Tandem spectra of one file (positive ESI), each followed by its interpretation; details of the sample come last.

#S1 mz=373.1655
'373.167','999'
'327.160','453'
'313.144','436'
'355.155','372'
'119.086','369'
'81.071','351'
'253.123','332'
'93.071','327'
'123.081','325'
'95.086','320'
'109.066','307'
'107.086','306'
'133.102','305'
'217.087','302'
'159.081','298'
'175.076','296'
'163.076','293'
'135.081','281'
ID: The ion is C21H25O6+. tR 415 s.
Annotated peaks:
- m/z 373.167 precursor
- m/z 355.155 C21H23O5+ (loss of H2O)
- m/z 327.160 C20H23O4+ (loss of CH2O2)
- m/z 313.144 C19H21O4+ (loss of C2H4O2)
- m/z 253.123 C17H17O2+
- m/z 217.087 C13H13O3+
- m/z 175.076 C11H11O2+
- m/z 163.076 C10H11O2+
- m/z 159.081 C11H11O+
- m/z 135.081 C9H11O+
- m/z 119.086 C9H11+
- m/z 109.066 C7H9O+
- m/z 107.086 C8H11+
- m/z 95.086 C7H11+
- m/z 93.071 C7H9+
- m/z 81.071 C6H9+

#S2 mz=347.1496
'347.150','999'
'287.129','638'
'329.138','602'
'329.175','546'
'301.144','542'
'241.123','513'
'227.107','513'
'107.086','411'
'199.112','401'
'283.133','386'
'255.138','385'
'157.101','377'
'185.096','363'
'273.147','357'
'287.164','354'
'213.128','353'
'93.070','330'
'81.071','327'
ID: The ion is C19H23O6+. tR 419 s.
Annotated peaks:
- m/z 347.150 precursor
- m/z 329.138 C19H21O5+ (loss of H2O)
- m/z 301.144 C18H21O4+ (loss of CH2O2)
- m/z 287.129 C17H19O4+ (loss of C2H4O2)
- m/z 283.133 C18H19O3+ (loss of CH2O2 + H2O)
- m/z 255.138 C17H19O2+ (loss of C2H4O4)
- m/z 241.123 C16H17O2+
- m/z 227.107 C15H15O2+
- m/z 213.128 C15H17O+
- m/z 199.112 C14H15O+
- m/z 185.096 C13H13O+
- m/z 157.101 C12H13+
- m/z 107.086 C8H11+
- m/z 93.070 C7H9+
- m/z 81.071 C6H9+

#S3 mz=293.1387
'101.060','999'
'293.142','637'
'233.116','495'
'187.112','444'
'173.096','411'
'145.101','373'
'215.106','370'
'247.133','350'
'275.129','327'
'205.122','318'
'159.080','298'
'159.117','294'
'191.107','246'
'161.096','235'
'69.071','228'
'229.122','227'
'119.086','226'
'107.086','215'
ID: The ion is C16H21O5+. tR 415 s.
Annotated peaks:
- m/z 293.142 precursor
- m/z 275.129 C16H19O4+ (loss of H2O)
- m/z 247.133 C15H19O3+ (loss of CH2O2)
- m/z 229.122 C15H17O2+ (loss of CH2O2 + H2O)
- m/z 215.106 C14H15O2+ (loss of C2H6O3)
- m/z 205.122 C13H17O2+ (loss of C3H4O3)
- m/z 191.107 C12H15O2+
- m/z 187.112 C13H15O+
- m/z 173.096 C12H13O+
- m/z 161.096 C11H13O+
- m/z 159.117 C12H15+
- m/z 159.080 C11H11O+
- m/z 145.101 C11H13+
- m/z 119.086 C9H11+
- m/z 107.086 C8H11+
- m/z 101.060 C5H9O2+
- m/z 69.071 C5H9+

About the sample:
Listed for the study as a whole: Synechococcus, environmental samples
MS platform: Q Exactive
Sample metadata: method: Pos mode, MS2; material: marine DOM
Title: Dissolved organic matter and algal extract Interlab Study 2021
